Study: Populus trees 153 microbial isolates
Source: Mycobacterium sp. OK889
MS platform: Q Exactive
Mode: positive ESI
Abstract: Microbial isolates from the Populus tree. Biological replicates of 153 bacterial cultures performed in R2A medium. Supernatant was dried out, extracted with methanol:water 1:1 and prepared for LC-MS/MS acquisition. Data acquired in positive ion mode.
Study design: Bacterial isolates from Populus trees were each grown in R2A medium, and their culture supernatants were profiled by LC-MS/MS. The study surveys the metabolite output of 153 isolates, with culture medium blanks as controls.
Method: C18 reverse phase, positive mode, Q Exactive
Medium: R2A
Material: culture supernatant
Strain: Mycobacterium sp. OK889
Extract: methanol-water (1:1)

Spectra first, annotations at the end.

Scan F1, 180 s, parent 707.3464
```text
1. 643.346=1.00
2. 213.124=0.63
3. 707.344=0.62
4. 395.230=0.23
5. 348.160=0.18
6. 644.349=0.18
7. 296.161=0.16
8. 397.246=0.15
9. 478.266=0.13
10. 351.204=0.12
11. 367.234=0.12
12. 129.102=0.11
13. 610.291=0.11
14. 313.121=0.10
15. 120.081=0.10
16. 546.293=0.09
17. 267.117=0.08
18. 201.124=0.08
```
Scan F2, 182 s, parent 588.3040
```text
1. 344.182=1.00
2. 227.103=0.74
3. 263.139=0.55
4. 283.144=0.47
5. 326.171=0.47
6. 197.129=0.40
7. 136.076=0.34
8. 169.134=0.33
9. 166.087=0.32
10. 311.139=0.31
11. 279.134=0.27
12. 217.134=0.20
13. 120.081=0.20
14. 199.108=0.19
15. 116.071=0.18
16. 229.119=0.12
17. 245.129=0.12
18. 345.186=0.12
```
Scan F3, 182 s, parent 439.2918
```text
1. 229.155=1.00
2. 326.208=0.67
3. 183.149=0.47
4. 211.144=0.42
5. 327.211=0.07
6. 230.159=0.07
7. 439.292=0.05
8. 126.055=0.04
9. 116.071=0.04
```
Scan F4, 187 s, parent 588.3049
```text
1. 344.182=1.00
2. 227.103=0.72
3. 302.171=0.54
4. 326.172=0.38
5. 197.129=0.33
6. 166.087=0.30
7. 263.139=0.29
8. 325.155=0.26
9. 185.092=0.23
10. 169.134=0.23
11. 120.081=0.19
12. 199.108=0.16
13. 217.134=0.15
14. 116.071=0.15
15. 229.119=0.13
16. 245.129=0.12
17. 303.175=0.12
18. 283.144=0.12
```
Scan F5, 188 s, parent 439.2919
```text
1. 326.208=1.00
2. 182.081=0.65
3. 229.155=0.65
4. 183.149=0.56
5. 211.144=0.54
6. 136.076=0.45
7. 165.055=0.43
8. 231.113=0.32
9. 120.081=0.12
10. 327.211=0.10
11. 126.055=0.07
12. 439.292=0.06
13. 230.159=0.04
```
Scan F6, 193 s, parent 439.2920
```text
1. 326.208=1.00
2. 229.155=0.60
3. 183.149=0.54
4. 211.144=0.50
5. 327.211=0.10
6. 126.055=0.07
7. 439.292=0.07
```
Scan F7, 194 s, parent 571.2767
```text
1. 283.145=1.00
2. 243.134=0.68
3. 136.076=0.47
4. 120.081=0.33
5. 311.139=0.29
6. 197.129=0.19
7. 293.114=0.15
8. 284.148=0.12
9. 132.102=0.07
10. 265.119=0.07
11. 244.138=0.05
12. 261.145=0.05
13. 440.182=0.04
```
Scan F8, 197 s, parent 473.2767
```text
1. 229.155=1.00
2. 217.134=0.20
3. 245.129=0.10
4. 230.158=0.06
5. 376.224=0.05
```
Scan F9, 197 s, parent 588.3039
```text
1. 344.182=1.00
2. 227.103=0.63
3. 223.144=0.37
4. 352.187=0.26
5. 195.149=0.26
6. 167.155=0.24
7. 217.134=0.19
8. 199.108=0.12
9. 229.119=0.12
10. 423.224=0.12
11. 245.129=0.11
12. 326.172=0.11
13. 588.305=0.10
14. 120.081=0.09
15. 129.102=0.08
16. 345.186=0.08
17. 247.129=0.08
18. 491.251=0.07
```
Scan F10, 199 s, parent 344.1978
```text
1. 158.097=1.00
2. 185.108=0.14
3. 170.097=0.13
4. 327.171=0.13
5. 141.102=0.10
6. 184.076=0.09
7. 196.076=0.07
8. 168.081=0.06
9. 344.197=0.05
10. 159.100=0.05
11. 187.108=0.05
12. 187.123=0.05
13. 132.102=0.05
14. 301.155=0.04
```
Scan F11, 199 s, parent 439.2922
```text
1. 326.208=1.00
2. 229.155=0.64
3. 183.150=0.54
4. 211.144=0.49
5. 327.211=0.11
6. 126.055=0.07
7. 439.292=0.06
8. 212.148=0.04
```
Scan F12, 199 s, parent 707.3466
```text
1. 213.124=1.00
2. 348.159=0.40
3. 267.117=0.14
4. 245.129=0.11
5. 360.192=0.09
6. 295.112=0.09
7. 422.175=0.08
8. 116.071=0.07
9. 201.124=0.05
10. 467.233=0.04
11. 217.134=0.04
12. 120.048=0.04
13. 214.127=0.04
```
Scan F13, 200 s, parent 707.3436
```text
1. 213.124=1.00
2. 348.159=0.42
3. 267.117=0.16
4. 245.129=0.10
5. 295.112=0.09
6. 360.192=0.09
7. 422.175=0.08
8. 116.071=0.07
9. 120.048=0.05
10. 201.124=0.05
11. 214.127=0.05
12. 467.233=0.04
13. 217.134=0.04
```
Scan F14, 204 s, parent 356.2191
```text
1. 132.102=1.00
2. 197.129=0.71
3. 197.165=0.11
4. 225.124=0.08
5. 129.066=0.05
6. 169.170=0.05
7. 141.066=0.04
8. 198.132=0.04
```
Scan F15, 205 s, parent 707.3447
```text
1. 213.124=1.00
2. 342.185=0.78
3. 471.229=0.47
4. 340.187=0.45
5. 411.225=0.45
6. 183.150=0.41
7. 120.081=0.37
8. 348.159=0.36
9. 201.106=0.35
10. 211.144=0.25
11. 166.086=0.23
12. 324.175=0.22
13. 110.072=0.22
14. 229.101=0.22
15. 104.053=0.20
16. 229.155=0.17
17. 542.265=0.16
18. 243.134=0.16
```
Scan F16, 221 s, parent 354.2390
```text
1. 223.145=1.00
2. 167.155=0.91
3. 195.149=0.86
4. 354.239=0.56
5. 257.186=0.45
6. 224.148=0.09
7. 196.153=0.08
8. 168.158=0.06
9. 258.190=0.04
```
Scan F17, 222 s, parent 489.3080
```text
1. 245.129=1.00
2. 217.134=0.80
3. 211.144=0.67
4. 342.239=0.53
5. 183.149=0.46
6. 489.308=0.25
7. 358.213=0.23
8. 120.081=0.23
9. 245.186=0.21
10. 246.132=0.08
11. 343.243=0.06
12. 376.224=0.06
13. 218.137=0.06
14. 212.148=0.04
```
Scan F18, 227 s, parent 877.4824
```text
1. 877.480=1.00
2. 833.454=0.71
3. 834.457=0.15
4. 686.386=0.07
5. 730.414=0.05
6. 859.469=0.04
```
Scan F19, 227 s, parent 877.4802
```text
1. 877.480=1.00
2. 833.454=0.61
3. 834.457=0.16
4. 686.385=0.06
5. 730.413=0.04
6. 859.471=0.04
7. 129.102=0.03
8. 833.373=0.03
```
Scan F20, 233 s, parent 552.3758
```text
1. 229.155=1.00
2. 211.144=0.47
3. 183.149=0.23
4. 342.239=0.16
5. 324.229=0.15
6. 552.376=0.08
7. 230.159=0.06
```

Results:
F1 (707.3464): C39H44FN8O4+ fits the precursor and fragments; [M+H]+ of C39H43FN8O4. Structure not assigned.
Fragment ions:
  201.124: C9H17N2O3+
  213.124: C10H17N2O3+
  267.117: C21H15+
  296.161: C14H22N3O4+
  313.121: C15H14FN6O+
  395.230: C20H27N8O+
  397.246: C20H29N8O+
  478.266: C32H33FN3+
  546.293: C36H37FN3O+
  610.291: C37H36N7O2+ loss of C2H8FNO2
  707.344: precursor
F2 (588.3040): Likely formula C29H41N5O8 ([M+H]+, ion C29H42N5O8+). Likely class: Polypeptides. (p = 0.98).
Fragment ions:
  116.071: C5H10NO2+
  166.087: C9H12NO2+
  169.134: C9H17N2O+
  197.129: C10H17N2O2+
  199.108: C9H15N2O3+
  217.134: C13H17N2O+
  227.103: C10H15N2O4+
  229.119: C10H17N2O4+
  245.129: C14H17N2O2+
  263.139: C14H19N2O3+
  279.134: C14H19N2O4+
  283.144: C17H19N2O2+
  311.139: C18H19N2O3+
  326.171: C15H24N3O5+
  344.182: C15H26N3O6+
F3 (439.2918): Likely formula C22H38N4O5 ([M+H]+, ion C22H39N4O5+).
Structure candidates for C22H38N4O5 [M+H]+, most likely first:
  0.09 CC(C)CC(N)C(=O)N1CCCC1C(=O)N1CCCC1C(=O)NC(CC(C)C)C(=O)O
  0.07 CCC(C)C(N)C(=O)N1CCCC1C(=O)N1CCCC1C(=O)NC(CC(C)C)C(=O)O (in silico)
  0.04 CCC(C)C(NC(=O)C1CCCN1C(=O)C1CCCN1C(=O)C(N)CC(C)C)C(=O)O (in silico)
  0.04 CCC(C)C(N)C(=O)N1CCCC1C(=O)N1CCCC1C(=O)NC(C(=O)O)C(C)CC (in silico)
  0.76 something else
Fragment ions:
  116.071: C5H10NO2+
  126.055: C6H8NO2+
  183.149: C10H19N2O+
  211.144: C11H19N2O2+
  229.155: C11H21N2O3+
  326.208: C16H28N3O4+
  439.292: precursor
F4 (588.3049): Likely formula C29H41N5O8 ([M+H]+, ion C29H42N5O8+). (p = 0.96).
Fragment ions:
  116.071: C5H10NO2+
  166.087: C9H12NO2+
  169.134: C9H17N2O+
  185.092: C8H13N2O3+
  197.129: C10H17N2O2+
  199.108: C9H15N2O3+
  217.134: C13H17N2O+
  227.103: C10H15N2O4+
  229.119: C10H17N2O4+
  245.129: C14H17N2O2+
  263.139: C14H19N2O3+
  283.144: C17H19N2O2+
  302.171: C13H24N3O5+
  325.155: C19H21N2O3+
  326.172: C15H24N3O5+
  344.182: C15H26N3O6+
F5 (439.2919): Likely formula C22H38N4O5 ([M+H]+, ion C22H39N4O5+).
Structure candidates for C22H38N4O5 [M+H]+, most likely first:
  0.09 CC(C)CC(N)C(=O)N1CCCC1C(=O)N1CCCC1C(=O)NC(CC(C)C)C(=O)O
  0.07 CCC(C)C(N)C(=O)N1CCCC1C(=O)N1CCCC1C(=O)NC(CC(C)C)C(=O)O (in silico)
  0.04 CCC(C)C(NC(=O)C1CCCN1C(=O)C1CCCN1C(=O)C(N)CC(C)C)C(=O)O (in silico)
  0.04 CCC(C)C(N)C(=O)N1CCCC1C(=O)N1CCCC1C(=O)NC(C(=O)O)C(C)CC (in silico)
  0.76 something else
Fragment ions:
  126.055: C6H8NO2+
  165.055: C9H9O3+
  182.081: C9H12NO3+
  183.149: C10H19N2O+
  211.144: C11H19N2O2+
  229.155: C11H21N2O3+
  231.113: C13H15N2O2+
  326.208: C16H28N3O4+
  439.292: precursor
F6 (439.2920): Likely formula C22H38N4O5 ([M+H]+, ion C22H39N4O5+).
Structure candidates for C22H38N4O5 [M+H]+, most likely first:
  0.09 CC(C)CC(N)C(=O)N1CCCC1C(=O)N1CCCC1C(=O)NC(CC(C)C)C(=O)O
  0.07 CCC(C)C(N)C(=O)N1CCCC1C(=O)N1CCCC1C(=O)NC(CC(C)C)C(=O)O (in silico)
  0.04 CCC(C)C(NC(=O)C1CCCN1C(=O)C1CCCN1C(=O)C(N)CC(C)C)C(=O)O (in silico)
  0.04 CCC(C)C(N)C(=O)N1CCCC1C(=O)N1CCCC1C(=O)NC(C(=O)O)C(C)CC (in silico)
  0.76 something else
Fragment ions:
  126.055: C6H8NO2+
  183.149: C10H19N2O+
  211.144: C11H19N2O2+
  229.155: C11H21N2O3+
  326.208: C16H28N3O4+
  439.292: precursor
F7 (571.2767): Likely formula C29H38N4O8 ([M+H]+, ion C29H39N4O8+).
Structure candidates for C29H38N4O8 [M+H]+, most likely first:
  0.07 CC(C)CC(NC(=O)C(CCC(=O)O)NC(=O)C(Cc1ccc(O)cc1)NC(=O)C(N)Cc1ccccc1)C(=O)O (in silico)
  0.06 CCC(C)C(NC(=O)C(CCC(=O)O)NC(=O)C(Cc1ccc(O)cc1)NC(=O)C(N)Cc1ccccc1)C(=O)O (in silico)
  0.87 something else
Fragment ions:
  132.102: C6H14NO2+
  197.129: C10H17N2O2+
  243.134: C11H19N2O4+
  261.145: C11H21N2O5+
  265.119: C13H17N2O4+
  283.145: C17H19N2O2+
  293.114: C14H17N2O5+
  311.139: C18H19N2O3+
  440.182: C23H26N3O6+
F8 (473.2767): Likely formula C25H36N4O5 ([M+H]+, ion C25H37N4O5+). (p = 1.00).
Structure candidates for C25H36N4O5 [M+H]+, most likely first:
  0.19 CCC(C)C(NC(=O)C1CCCN1C(=O)C(Cc1ccccc1)NC(=O)C1CCCN1)C(=O)O (in silico)
  0.03 CC(C)CC(NC(=O)C1CCCN1C(=O)C(Cc1ccccc1)NC(=O)C1CCCN1)C(=O)O (in silico)
  0.78 something else
Fragment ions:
  217.134: C13H17N2O+
  229.155: C11H21N2O3+
  245.129: C14H17N2O2+
  376.224: C20H30N3O4+ loss of C5H7NO
F9 (588.3039): Likely formula C29H41N5O8 ([M+H]+, ion C29H42N5O8+).
Fragment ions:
  167.155: C10H19N2+
  195.149: C11H19N2O+
  199.108: C9H15N2O3+
  217.134: C13H17N2O+
  223.144: C12H19N2O2+
  227.103: C10H15N2O4+
  229.119: C10H17N2O4+
  245.129: C14H17N2O2+
  247.129: C10H19N2O5+
  326.172: C15H24N3O5+
  344.182: C15H26N3O6+
  352.187: C17H26N3O5+
  423.224: C20H31N4O6+
  491.251: C24H35N4O7+ loss of C5H7NO
  588.305: precursor
F10 (344.1978): Likely formula C19H25N3O3 ([M+H]+, ion C19H26N3O3+). (p = 1.00).
Structure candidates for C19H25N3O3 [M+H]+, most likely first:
  0.11 CCC(C)C(NC(=O)C1Cc2c([nH]c3ccccc23)C(C)N1)C(=O)O (in silico)
  0.03 CC(C)CC(NC(=O)C1Cc2c([nH]c3ccccc23)C(C)N1)C(=O)O (in silico)
  0.86 something else
Fragment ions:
  132.102: C6H14NO2+
  141.102: C7H13N2O+
  158.097: C11H12N+
  168.081: C12H10N+
  170.097: C12H12N+
  184.076: C12H10NO+
  185.108: C12H13N2+
  187.108: C8H15N2O3+
  187.123: C12H15N2+
  196.076: C13H10NO+
  301.155: C17H21N2O3+ loss of C2H5N
  327.171: C19H23N2O3+ loss of NH3
  344.197: precursor
F11 (439.2922): Likely formula C22H38N4O5 ([M+H]+, ion C22H39N4O5+).
Structure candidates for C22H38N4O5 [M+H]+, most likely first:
  0.09 CC(C)CC(N)C(=O)N1CCCC1C(=O)N1CCCC1C(=O)NC(CC(C)C)C(=O)O
  0.07 CCC(C)C(N)C(=O)N1CCCC1C(=O)N1CCCC1C(=O)NC(CC(C)C)C(=O)O (in silico)
  0.04 CCC(C)C(NC(=O)C1CCCN1C(=O)C1CCCN1C(=O)C(N)CC(C)C)C(=O)O (in silico)
  0.04 CCC(C)C(N)C(=O)N1CCCC1C(=O)N1CCCC1C(=O)NC(C(=O)O)C(C)CC (in silico)
  0.76 something else
Fragment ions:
  126.055: C6H8NO2+
  183.150: C10H19N2O+
  211.144: C11H19N2O2+
  229.155: C11H21N2O3+
  326.208: C16H28N3O4+
  439.292: precursor
F12 (707.3466): Likely formula C33H50N6O9S ([M+H]+, ion C33H51N6O9S+).
Structure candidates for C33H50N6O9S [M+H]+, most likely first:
  0.11 CC(C)C(NC(=O)C(N)C(C)O)C(=O)NC(CCS(C)=O)C(=O)NC(Cc1ccccc1)C(=O)N1CCCC1C(=O)N1CCCC1C(=O)O (in silico)
  0.89 something else
Fragment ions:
  116.071: C5H10NO2+
  120.048: C4H10NOS+
  201.124: C9H17N2O3+
  213.124: C10H17N2O3+
  217.134: C13H17N2O+
  245.129: C14H17N2O2+
  422.175: C20H28N3O5S+
F13 (707.3436): Likely formula C33H50N6O9S ([M+H]+, ion C33H51N6O9S+). Likely class: Polypeptides.
Structure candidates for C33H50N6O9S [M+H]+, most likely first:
  0.11 CC(C)C(NC(=O)C(N)C(C)O)C(=O)NC(CCS(C)=O)C(=O)NC(Cc1ccccc1)C(=O)N1CCCC1C(=O)N1CCCC1C(=O)O (in silico)
  0.89 something else
Fragment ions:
  116.071: C5H10NO2+
  120.048: C4H10NOS+
  201.124: C9H17N2O3+
  213.124: C10H17N2O3+
  217.134: C13H17N2O+
  245.129: C14H17N2O2+
  422.175: C20H28N3O5S+
F14 (356.2191): Likely formula C17H29N3O5 ([M+H]+, ion C17H30N3O5+).
Fragment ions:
  129.066: C5H9N2O2+
  132.102: C6H14NO2+
  141.066: C6H9N2O2+
  169.170: C10H21N2+
  197.129: C10H17N2O2+
  197.165: C11H21N2O+
  225.124: C11H17N2O3+
F15 (707.3447): Likely formula C33H50N6O9S ([M+H]+, ion C33H51N6O9S+).
Structure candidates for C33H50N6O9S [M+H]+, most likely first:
  0.10 CSCCC(N)C(=O)N1CCCC1C(=O)NC(CC(C)C)C(=O)NC(CCC(=O)O)C(=O)NC(C)C(=O)NC(Cc1ccccc1)C(=O)O (in silico)
  0.90 something else
Fragment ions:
  104.053: C4H10NS+
  110.072: C5H8N3+
  166.086: C9H12NO2+
  183.150: C10H19N2O+
  201.106: C9H17N2OS+
  211.144: C11H19N2O2+
  213.124: C10H17N2O3+
  229.155: C11H21N2O3+
  243.134: C11H19N2O4+
  340.187: C16H26N3O5+
  411.225: C19H31N4O6+
F16 (354.2390): Likely formula C18H31N3O4 ([M+H]+, ion C18H32N3O4+).
Fragment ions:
  167.155: C10H19N2+
  195.149: C11H19N2O+
  223.145: C12H19N2O2+
  257.186: C13H25N2O3+ loss of C5H7NO
  354.239: precursor
F17 (489.3080): Likely formula C26H40N4O5 ([M+H]+, ion C26H41N4O5+). (p = 1.00).
Fragment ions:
  183.149: C10H19N2O+
  211.144: C11H19N2O2+
  217.134: C13H17N2O+
  245.129: C14H17N2O2+
  245.186: C12H25N2O3+
  342.239: C17H32N3O4+
  358.213: C20H28N3O3+
  376.224: C20H30N3O4+
  489.308: precursor
F18 (877.4824): Likely formula C43H66N8O10 ([M+Na]+, ion C43H66N8NaO10+).
Fragment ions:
  859.469: C43H64N8NaO9+ loss of H2O
  877.480: precursor
F19 (877.4802): Likely formula C43H66N8O10 ([M+Na]+, ion C43H66N8NaO10+). (p = 0.94).
Fragment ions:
  859.471: C43H64N8NaO9+ loss of H2O
  877.480: precursor
F20 (552.3758): Likely formula C28H49N5O6 ([M+H]+, ion C28H50N5O6+).
Structure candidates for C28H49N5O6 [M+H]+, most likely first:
  0.33 CC(C)CC(N)C(=O)N1CCCC1C(=O)NC(CC(C)C)C(=O)N1CCCC1C(=O)NC(CC(C)C)C(=O)O
  0.10 CCC(C)C(N)C(=O)N1CCCC1C(=O)NC(C(=O)N1CCCC1C(=O)NC(C(=O)O)C(C)CC)C(C)CC (in silico)
  0.57 something else
Fragment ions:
  183.149: C10H19N2O+
  211.144: C11H19N2O2+
  229.155: C11H21N2O3+
  324.229: C17H30N3O3+
  342.239: C17H32N3O4+
  552.376: precursor
